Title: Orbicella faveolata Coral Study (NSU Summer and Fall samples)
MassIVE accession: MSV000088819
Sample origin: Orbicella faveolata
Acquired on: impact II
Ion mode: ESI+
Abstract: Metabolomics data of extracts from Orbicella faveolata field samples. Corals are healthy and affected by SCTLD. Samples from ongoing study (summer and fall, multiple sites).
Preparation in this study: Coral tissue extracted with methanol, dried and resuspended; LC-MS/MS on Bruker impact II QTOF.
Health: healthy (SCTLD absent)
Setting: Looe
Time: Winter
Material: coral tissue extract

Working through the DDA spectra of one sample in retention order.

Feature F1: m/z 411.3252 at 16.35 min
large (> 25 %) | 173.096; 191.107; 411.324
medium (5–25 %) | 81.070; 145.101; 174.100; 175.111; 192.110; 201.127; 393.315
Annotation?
The ion is C28H43O2+. Class: Steroids and steroid derivatives. Estimated probability 1.00.
Peaks:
411.324: C28H43O2+ precursor
393.315: C28H41O+ (loss of H2O)
201.127: C14H17O+
191.107: C12H15O2+
175.111: C12H15O+
173.096: C12H13O+
145.101: C11H13+
81.070: C6H9+

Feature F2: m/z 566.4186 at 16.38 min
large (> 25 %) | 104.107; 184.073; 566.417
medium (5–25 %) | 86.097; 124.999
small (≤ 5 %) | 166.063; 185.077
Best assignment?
Level 3: LPC 21:0 | C29H60NO7P | [M+H]+. Branching and the place of the chain on the backbone are not determined.
Peaks:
566.417: C29H61NO7P+ precursor
124.999: C2H6O4P+
104.107: C5H14NO+
86.097: C5H12N+

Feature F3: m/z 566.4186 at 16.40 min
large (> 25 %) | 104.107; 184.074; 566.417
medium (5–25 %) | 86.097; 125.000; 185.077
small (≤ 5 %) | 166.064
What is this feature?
Lipid: LPC 21:0 (C29H60NO7P, [M+H]+).
Peaks:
566.417: C29H61NO7P+ precursor
125.000: C2H6O4P+
104.107: C5H14NO+
86.097: C5H12N+

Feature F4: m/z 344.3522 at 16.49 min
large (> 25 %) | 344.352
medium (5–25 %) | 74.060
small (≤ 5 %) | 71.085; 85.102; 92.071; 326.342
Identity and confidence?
C21H46NO2+; most likely C21H45NO2 as [M+H]+. No structure assigned. Estimated probability 0.99.
Candidates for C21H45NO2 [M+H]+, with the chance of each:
1-amino-3-octadecoxypropan-2-ol, CCCCCCCCCCCCCCCCCCOCC(O)CN: 0.11
2-amino-3-octadecoxypropan-1-ol, CCCCCCCCCCCCCCCCCCOCC(N)CO: 0.04
something else: 0.85
Peaks:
344.352: C21H46NO2+ precursor
326.342: C21H44NO+ (loss of H2O)
92.071: C3H10NO2+
85.102: C6H13+
74.060: C3H8NO+
71.085: C5H11+

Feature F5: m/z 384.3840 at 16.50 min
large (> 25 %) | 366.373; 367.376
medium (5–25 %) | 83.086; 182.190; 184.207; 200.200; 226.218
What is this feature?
The ion is C24H50NO2+. Estimated probability 0.98.
Candidates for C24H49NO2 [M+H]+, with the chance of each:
NAE 22:0, CCCCCCCCCCCCCCCCCCCCCC(=O)NCCO: 0.11
something else: 0.89
Peaks:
366.373: C24H48NO+ (loss of H2O)
200.200: C12H26NO+
184.207: C12H26N+
182.190: C12H24N+
83.086: C6H11+

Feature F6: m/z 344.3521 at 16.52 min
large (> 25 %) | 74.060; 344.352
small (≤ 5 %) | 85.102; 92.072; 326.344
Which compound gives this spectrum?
C21H46NO2+; most likely C21H45NO2 as [M+H]+. No structure assigned. Estimated probability 0.99.
Candidates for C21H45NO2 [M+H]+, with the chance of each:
1-amino-3-octadecoxypropan-2-ol, CCCCCCCCCCCCCCCCCCOCC(O)CN: 0.11
2-amino-3-octadecoxypropan-1-ol, CCCCCCCCCCCCCCCCCCOCC(N)CO: 0.04
something else: 0.85
Peaks:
344.352: C21H46NO2+ precursor
74.060: C3H8NO+

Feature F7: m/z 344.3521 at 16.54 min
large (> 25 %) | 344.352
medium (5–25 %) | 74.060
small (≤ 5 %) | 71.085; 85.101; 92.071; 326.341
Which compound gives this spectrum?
C21H46NO2+; most likely C21H45NO2 as [M+H]+. No structure assigned. Estimated probability 0.99.
Candidates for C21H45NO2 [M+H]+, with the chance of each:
1-amino-3-octadecoxypropan-2-ol, CCCCCCCCCCCCCCCCCCOCC(O)CN: 0.11
2-amino-3-octadecoxypropan-1-ol, CCCCCCCCCCCCCCCCCCOCC(N)CO: 0.04
something else: 0.85
Peaks:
344.352: C21H46NO2+ precursor
326.341: C21H44NO+ (loss of H2O)
92.071: C3H10NO2+
85.101: C6H13+
74.060: C3H8NO+
71.085: C5H11+

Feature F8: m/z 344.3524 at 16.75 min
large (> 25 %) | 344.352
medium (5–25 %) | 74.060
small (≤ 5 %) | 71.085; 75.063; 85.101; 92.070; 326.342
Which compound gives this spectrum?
C21H46NO2+; most likely C21H45NO2 as [M+H]+. No structure assigned. Estimated probability 0.99.
Candidates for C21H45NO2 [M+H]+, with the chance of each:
1-amino-3-octadecoxypropan-2-ol, CCCCCCCCCCCCCCCCCCOCC(O)CN: 0.11
2-amino-3-octadecoxypropan-1-ol, CCCCCCCCCCCCCCCCCCOCC(N)CO: 0.04
something else: 0.85
Peaks:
344.352: C21H46NO2+ precursor
326.342: C21H44NO+ (loss of H2O)
92.070: C3H10NO2+
85.101: C6H13+
74.060: C3H8NO+
71.085: C5H11+

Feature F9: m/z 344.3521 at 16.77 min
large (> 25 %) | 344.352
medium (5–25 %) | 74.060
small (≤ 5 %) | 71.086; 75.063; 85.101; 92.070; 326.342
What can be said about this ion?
C21H46NO2+; most likely C21H45NO2 as [M+H]+. No structure assigned. Estimated probability 0.99.
Candidates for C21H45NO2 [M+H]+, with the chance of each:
1-amino-3-octadecoxypropan-2-ol, CCCCCCCCCCCCCCCCCCOCC(O)CN: 0.11
2-amino-3-octadecoxypropan-1-ol, CCCCCCCCCCCCCCCCCCOCC(N)CO: 0.04
something else: 0.85
Peaks:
344.352: C21H46NO2+ precursor
85.101: C6H13+
74.060: C3H8NO+
71.086: C5H11+

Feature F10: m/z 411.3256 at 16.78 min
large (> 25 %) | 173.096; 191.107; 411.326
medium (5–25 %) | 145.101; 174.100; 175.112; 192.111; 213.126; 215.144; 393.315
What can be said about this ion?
The ion is C28H43O2+. Class: Steroids and steroid derivatives. Estimated probability 1.00.
Peaks:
411.326: C28H43O2+ precursor
393.315: C28H41O+ (loss of H2O)
215.144: C15H19O+
213.126: C15H17O+
191.107: C12H15O2+
175.112: C12H15O+
173.096: C12H13O+
145.101: C11H13+

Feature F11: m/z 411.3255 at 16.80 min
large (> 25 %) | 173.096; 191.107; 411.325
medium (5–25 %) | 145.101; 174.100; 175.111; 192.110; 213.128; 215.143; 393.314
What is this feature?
The ion is C28H43O2+. Class: Steroids and steroid derivatives. Estimated probability 1.00.
Peaks:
411.325: C28H43O2+ precursor
393.314: C28H41O+ (loss of H2O)
215.143: C15H19O+
213.128: C15H17O+
191.107: C12H15O2+
175.111: C12H15O+
173.096: C12H13O+
145.101: C11H13+

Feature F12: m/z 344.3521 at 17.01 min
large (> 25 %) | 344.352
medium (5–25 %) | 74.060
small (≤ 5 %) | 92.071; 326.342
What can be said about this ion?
C21H46NO2+; most likely C21H45NO2 as [M+H]+. No structure assigned. Estimated probability 0.99.
Candidates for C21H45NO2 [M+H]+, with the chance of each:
1-amino-3-octadecoxypropan-2-ol, CCCCCCCCCCCCCCCCCCOCC(O)CN: 0.11
2-amino-3-octadecoxypropan-1-ol, CCCCCCCCCCCCCCCCCCOCC(N)CO: 0.04
something else: 0.85
Peaks:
344.352: C21H46NO2+ precursor
326.342: C21H44NO+ (loss of H2O)
92.071: C3H10NO2+
74.060: C3H8NO+

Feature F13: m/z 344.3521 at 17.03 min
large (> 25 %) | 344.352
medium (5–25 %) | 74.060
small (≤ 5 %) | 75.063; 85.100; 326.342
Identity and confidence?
C21H46NO2+; most likely C21H45NO2 as [M+H]+. No structure assigned. Estimated probability 0.99.
Candidates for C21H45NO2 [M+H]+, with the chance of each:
1-amino-3-octadecoxypropan-2-ol, CCCCCCCCCCCCCCCCCCOCC(O)CN: 0.11
2-amino-3-octadecoxypropan-1-ol, CCCCCCCCCCCCCCCCCCOCC(N)CO: 0.04
something else: 0.85
Peaks:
344.352: C21H46NO2+ precursor
326.342: C21H44NO+ (loss of H2O)
85.100: C6H13+
74.060: C3H8NO+

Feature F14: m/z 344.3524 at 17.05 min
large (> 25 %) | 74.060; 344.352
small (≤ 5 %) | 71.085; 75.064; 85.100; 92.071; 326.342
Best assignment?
C21H46NO2+; most likely C21H45NO2 as [M+H]+. No structure assigned. Estimated probability 0.99.
Candidates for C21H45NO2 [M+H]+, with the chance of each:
1-amino-3-octadecoxypropan-2-ol, CCCCCCCCCCCCCCCCCCOCC(O)CN: 0.11
2-amino-3-octadecoxypropan-1-ol, CCCCCCCCCCCCCCCCCCOCC(N)CO: 0.04
something else: 0.85
Peaks:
344.352: C21H46NO2+ precursor
92.071: C3H10NO2+
74.060: C3H8NO+
71.085: C5H11+

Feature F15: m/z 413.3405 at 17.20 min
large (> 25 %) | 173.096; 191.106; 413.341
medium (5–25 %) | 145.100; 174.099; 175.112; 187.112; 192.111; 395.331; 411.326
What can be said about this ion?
C28H45O2+; most likely C28H44O2 as [M+H]+. No structure assigned. Class: Steroids and steroid derivatives. Estimated probability 0.99.
Candidates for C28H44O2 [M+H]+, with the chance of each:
CC(C)C(C)CCC(C)C1CCC2C3=C(CCC21C)C1(C)CCC(O)CC1=CC3=O (in silico): 0.20
something else: 0.80
Peaks:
413.341: C28H45O2+ precursor
395.331: C28H43O+ (loss of H2O)
191.106: C12H15O2+
187.112: C13H15O+
175.112: C12H15O+
173.096: C12H13O+
145.100: C11H13+

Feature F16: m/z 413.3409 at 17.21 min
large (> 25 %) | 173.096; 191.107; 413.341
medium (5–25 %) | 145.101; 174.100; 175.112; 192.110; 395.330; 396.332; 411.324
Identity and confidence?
C28H45O2+; most likely C28H44O2 as [M+H]+. No structure assigned. Estimated probability 0.99.
Candidates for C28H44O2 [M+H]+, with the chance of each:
CC(C)C(C)CCC(C)C1CCC2C3=C(CCC21C)C1(C)CCC(O)CC1=CC3=O (in silico): 0.20
something else: 0.80
Peaks:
413.341: C28H45O2+ precursor
395.330: C28H43O+ (loss of H2O)
191.107: C12H15O2+
175.112: C12H15O+
173.096: C12H13O+
145.101: C11H13+

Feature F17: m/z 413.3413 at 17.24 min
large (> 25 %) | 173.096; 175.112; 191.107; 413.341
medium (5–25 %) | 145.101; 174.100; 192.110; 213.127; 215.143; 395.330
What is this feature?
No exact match. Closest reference: Ergosterol peroxide, CC(C)C(C)C=CC(C)C1CCC2C1(C)CCC1C23C=CC2(CC(O)CCC12C)OO3 ([M+H-H2O]+ 411.3258), shifted by +2.0157 (+H2). That gives C28H45O2+. Reads as two more hydrogens (a reduced form). The link is tentative.
Peaks:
413.341: C28H45O2+ precursor
395.330: C28H43O+ (loss of H2O)
215.143: C15H19O+
213.127: C15H17O+
191.107: C12H15O2+
175.112: C12H15O+
173.096: C12H13O+
145.101: C11H13+

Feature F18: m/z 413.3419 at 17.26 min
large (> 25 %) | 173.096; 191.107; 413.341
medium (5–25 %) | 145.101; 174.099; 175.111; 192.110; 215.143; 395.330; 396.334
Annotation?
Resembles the [M+H-H2O]+ spectrum of Ergosterol peroxide (CC(C)C(C)C=CC(C)C1CCC2C1(C)CCC1C23C=CC2(CC(O)CCC12C)OO3, m/z 411.3258); the precursor differs by +H2. That gives C28H45O2+. Reads as two more hydrogens (a reduced form). The link is tentative.
Peaks:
413.341: C28H45O2+ precursor
395.330: C28H43O+ (loss of H2O)
215.143: C15H19O+
191.107: C12H15O2+
175.111: C12H15O+
173.096: C12H13O+
145.101: C11H13+

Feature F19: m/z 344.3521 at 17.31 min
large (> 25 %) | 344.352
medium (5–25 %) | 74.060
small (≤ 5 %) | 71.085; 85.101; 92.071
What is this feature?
C21H46NO2+; most likely C21H45NO2 as [M+H]+. No structure assigned. Estimated probability 0.99.
Candidates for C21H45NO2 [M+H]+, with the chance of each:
1-amino-3-octadecoxypropan-2-ol, CCCCCCCCCCCCCCCCCCOCC(O)CN: 0.11
2-amino-3-octadecoxypropan-1-ol, CCCCCCCCCCCCCCCCCCOCC(N)CO: 0.04
something else: 0.85
Peaks:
344.352: C21H46NO2+ precursor
92.071: C3H10NO2+
85.101: C6H13+
74.060: C3H8NO+
71.085: C5H11+

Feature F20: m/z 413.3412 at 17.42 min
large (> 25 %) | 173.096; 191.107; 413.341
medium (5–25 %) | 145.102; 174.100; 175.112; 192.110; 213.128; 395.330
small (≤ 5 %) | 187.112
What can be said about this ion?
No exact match. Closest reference: Ergosterol peroxide, CC(C)C(C)C=CC(C)C1CCC2C1(C)CCC1C23C=CC2(CC(O)CCC12C)OO3 ([M+H-H2O]+ 411.3258), shifted by +2.0157 (+H2). Ion formula C28H45O2+. Likely change: two more hydrogens (a reduced form). The link is tentative.
Peaks:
413.341: C28H45O2+ precursor
395.330: C28H43O+ (loss of H2O)
213.128: C15H17O+
191.107: C12H15O2+
187.112: C13H15O+
175.112: C12H15O+
173.096: C12H13O+
145.102: C11H13+

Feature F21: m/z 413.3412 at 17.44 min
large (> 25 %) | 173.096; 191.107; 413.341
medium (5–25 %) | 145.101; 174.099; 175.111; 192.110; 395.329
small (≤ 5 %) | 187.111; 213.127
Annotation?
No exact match. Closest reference: Ergosterol peroxide, CC(C)C(C)C=CC(C)C1CCC2C1(C)CCC1C23C=CC2(CC(O)CCC12C)OO3 ([M+H-H2O]+ 411.3258), shifted by +2.0157 (+H2). That gives C28H45O2+. Most simply two more hydrogens (a reduced form), position undetermined. Treat the relationship as a lead only.
Peaks:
413.341: C28H45O2+ precursor
395.329: C28H43O+ (loss of H2O)
213.127: C15H17O+
191.107: C12H15O2+
187.111: C13H15O+
175.111: C12H15O+
173.096: C12H13O+
145.101: C11H13+

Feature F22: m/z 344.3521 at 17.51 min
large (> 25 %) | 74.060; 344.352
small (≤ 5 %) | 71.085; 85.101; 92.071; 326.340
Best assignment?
C21H46NO2+; most likely C21H45NO2 as [M+H]+. No structure assigned. Estimated probability 0.99.
Candidates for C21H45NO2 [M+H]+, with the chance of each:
1-amino-3-octadecoxypropan-2-ol, CCCCCCCCCCCCCCCCCCOCC(O)CN: 0.11
2-amino-3-octadecoxypropan-1-ol, CCCCCCCCCCCCCCCCCCOCC(N)CO: 0.04
something else: 0.85
Peaks:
344.352: C21H46NO2+ precursor
326.340: C21H44NO+ (loss of H2O)
92.071: C3H10NO2+
85.101: C6H13+
74.060: C3H8NO+
71.085: C5H11+

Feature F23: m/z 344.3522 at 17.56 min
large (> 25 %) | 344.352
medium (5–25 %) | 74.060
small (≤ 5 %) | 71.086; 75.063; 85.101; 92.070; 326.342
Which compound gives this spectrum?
C21H46NO2+; most likely C21H45NO2 as [M+H]+. No structure assigned. Estimated probability 0.99.
Candidates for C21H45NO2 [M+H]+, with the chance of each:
1-amino-3-octadecoxypropan-2-ol, CCCCCCCCCCCCCCCCCCOCC(O)CN: 0.11
2-amino-3-octadecoxypropan-1-ol, CCCCCCCCCCCCCCCCCCOCC(N)CO: 0.04
something else: 0.85
Peaks:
344.352: C21H46NO2+ precursor
326.342: C21H44NO+ (loss of H2O)
92.070: C3H10NO2+
85.101: C6H13+
74.060: C3H8NO+
71.086: C5H11+

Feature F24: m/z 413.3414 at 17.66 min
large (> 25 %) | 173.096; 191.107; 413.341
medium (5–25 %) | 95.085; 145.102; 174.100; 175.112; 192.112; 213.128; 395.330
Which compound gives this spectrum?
C28H45O2+; most likely C28H44O2 as [M+H]+. No structure assigned. Class: Steroids and steroid derivatives. Estimated probability 0.99.
Candidates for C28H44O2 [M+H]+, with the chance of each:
CC(C)C(C)CCC(C)C1CCC2C3=C(CCC21C)C1(C)CCC(O)CC1=CC3=O (in silico): 0.20
something else: 0.80
Peaks:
413.341: C28H45O2+ precursor
395.330: C28H43O+ (loss of H2O)
213.128: C15H17O+
191.107: C12H15O2+
175.112: C12H15O+
173.096: C12H13O+
145.102: C11H13+
95.085: C7H11+

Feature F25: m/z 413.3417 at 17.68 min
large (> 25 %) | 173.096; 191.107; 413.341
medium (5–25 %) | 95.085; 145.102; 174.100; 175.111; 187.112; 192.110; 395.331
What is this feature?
C28H45O2+; most likely C28H44O2 as [M+H]+. No structure assigned. Estimated probability 0.99.
Candidates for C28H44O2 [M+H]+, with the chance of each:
CC(C)C(C)CCC(C)C1CCC2C3=C(CCC21C)C1(C)CCC(O)CC1=CC3=O (in silico): 0.20
something else: 0.80
Peaks:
413.341: C28H45O2+ precursor
395.331: C28H43O+ (loss of H2O)
191.107: C12H15O2+
187.112: C13H15O+
175.111: C12H15O+
173.096: C12H13O+
145.102: C11H13+
95.085: C7H11+

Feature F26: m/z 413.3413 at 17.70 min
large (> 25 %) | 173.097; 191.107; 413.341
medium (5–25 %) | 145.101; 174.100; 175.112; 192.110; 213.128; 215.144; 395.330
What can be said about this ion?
C28H45O2+; most likely C28H44O2 as [M+H]+. No structure assigned. Class: Steroids and steroid derivatives. Estimated probability 0.99.
Candidates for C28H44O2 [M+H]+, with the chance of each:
CC(C)C(C)CCC(C)C1CCC2C3=C(CCC21C)C1(C)CCC(O)CC1=CC3=O (in silico): 0.20
something else: 0.80
Peaks:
413.341: C28H45O2+ precursor
395.330: C28H43O+ (loss of H2O)
215.144: C15H19O+
213.128: C15H17O+
191.107: C12H15O2+
175.112: C12H15O+
173.097: C12H13O+
145.101: C11H13+

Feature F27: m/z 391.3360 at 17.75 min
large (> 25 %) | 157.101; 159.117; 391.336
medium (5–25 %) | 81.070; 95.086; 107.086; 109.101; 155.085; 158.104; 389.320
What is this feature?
Tentative composition C29H43+. Another ion of the same compound would help confirm this. Estimated probability 0.88.
Peaks:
391.336: C29H43+ precursor
159.117: C12H15+
157.101: C12H13+
155.085: C12H11+
109.101: C8H13+
107.086: C8H11+
95.086: C7H11+
81.070: C6H9+

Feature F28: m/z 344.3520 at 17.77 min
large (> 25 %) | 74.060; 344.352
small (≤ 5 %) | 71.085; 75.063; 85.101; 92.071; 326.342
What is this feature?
C21H46NO2+; most likely C21H45NO2 as [M+H]+. No structure assigned. Estimated probability 0.99.
Candidates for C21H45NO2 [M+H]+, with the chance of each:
1-amino-3-octadecoxypropan-2-ol, CCCCCCCCCCCCCCCCCCOCC(O)CN: 0.11
2-amino-3-octadecoxypropan-1-ol, CCCCCCCCCCCCCCCCCCOCC(N)CO: 0.04
something else: 0.85
Peaks:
344.352: C21H46NO2+ precursor
326.342: C21H44NO+ (loss of H2O)
85.101: C6H13+
74.060: C3H8NO+

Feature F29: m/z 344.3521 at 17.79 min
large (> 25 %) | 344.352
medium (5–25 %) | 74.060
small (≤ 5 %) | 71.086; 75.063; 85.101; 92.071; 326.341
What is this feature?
The ion is C21H46NO2+. Estimated probability 1.00.
Peaks:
344.352: C21H46NO2+ precursor
85.101: C6H13+
74.060: C3H8NO+
71.086: C5H11+

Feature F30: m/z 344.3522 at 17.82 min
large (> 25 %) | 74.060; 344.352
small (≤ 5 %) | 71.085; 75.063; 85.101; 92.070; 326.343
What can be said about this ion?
The ion is C21H46NO2+. Estimated probability 1.00.
Peaks:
344.352: C21H46NO2+ precursor
326.343: C21H44NO+ (loss of H2O)
92.070: C3H10NO2+
85.101: C6H13+
74.060: C3H8NO+
71.085: C5H11+

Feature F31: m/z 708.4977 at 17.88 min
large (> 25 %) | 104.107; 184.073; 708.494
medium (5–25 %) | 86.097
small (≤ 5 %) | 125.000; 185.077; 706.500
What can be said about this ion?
Lipid: PC O-32:6 (C40H70NO7P, [M+H]+).
Peaks:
708.494: C40H71NO7P+ precursor
125.000: C2H6O4P+
104.107: C5H14NO+
86.097: C5H12N+

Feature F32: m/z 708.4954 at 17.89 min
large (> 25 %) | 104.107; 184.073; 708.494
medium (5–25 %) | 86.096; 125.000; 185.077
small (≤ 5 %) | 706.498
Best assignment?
[M+H]+ of PC O-32:6, C40H70NO7P (rule-based lipid annotation). Sum composition; the individual chains are not resolved.
Peaks:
708.494: C40H71NO7P+ precursor
125.000: C2H6O4P+
104.107: C5H14NO+
86.096: C5H12N+

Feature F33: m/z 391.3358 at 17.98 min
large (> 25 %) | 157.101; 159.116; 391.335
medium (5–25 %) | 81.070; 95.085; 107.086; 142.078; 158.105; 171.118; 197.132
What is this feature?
Tentative composition C29H43+. Another ion of the same compound would help confirm this. Estimated probability 0.74.
Peaks:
391.335: C29H43+ precursor
197.132: C15H17+
171.118: C13H15+
159.116: C12H15+
157.101: C12H13+
107.086: C8H11+
95.085: C7H11+
81.070: C6H9+

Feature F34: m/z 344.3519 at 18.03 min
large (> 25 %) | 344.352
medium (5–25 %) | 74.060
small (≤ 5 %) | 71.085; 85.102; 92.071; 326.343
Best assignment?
C21H46NO2+; most likely C21H45NO2 as [M+H]+. No structure assigned. Estimated probability 0.99.
Candidates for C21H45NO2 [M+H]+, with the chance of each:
1-amino-3-octadecoxypropan-2-ol, CCCCCCCCCCCCCCCCCCOCC(O)CN: 0.11
2-amino-3-octadecoxypropan-1-ol, CCCCCCCCCCCCCCCCCCOCC(N)CO: 0.04
something else: 0.85
Peaks:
344.352: C21H46NO2+ precursor
326.343: C21H44NO+ (loss of H2O)
92.071: C3H10NO2+
85.102: C6H13+
74.060: C3H8NO+
71.085: C5H11+

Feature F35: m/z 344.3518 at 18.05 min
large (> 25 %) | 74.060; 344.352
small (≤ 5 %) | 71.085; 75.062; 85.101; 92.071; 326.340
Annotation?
C21H46NO2+; most likely C21H45NO2 as [M+H]+. No structure assigned. Estimated probability 0.99.
Candidates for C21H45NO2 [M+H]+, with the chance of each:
1-amino-3-octadecoxypropan-2-ol, CCCCCCCCCCCCCCCCCCOCC(O)CN: 0.11
2-amino-3-octadecoxypropan-1-ol, CCCCCCCCCCCCCCCCCCOCC(N)CO: 0.04
something else: 0.85
Peaks:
344.352: C21H46NO2+ precursor
326.340: C21H44NO+ (loss of H2O)
92.071: C3H10NO2+
85.101: C6H13+
74.060: C3H8NO+
71.085: C5H11+

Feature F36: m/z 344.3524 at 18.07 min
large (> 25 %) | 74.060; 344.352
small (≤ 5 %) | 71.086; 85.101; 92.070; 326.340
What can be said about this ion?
C21H46NO2+; most likely C21H45NO2 as [M+H]+. No structure assigned. Estimated probability 0.99.
Candidates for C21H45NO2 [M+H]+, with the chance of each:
1-amino-3-octadecoxypropan-2-ol, CCCCCCCCCCCCCCCCCCOCC(O)CN: 0.11
2-amino-3-octadecoxypropan-1-ol, CCCCCCCCCCCCCCCCCCOCC(N)CO: 0.04
something else: 0.85
Peaks:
344.352: C21H46NO2+ precursor
85.101: C6H13+
74.060: C3H8NO+
71.086: C5H11+

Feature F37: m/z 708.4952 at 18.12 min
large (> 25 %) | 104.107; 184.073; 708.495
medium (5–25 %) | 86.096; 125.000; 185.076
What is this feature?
Lipid: PC O-32:6 (C40H70NO7P, [M+H]+).
Peaks:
708.495: C40H71NO7P+ precursor
125.000: C2H6O4P+
104.107: C5H14NO+
86.096: C5H12N+

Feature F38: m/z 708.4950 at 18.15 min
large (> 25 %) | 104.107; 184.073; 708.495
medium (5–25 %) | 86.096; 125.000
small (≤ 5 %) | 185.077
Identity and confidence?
[M+H]+ of PC O-32:6, C40H70NO7P (rule-based lipid annotation). Sum composition; the individual chains are not resolved.
Peaks:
708.495: C40H71NO7P+ precursor
125.000: C2H6O4P+
104.107: C5H14NO+
86.096: C5H12N+
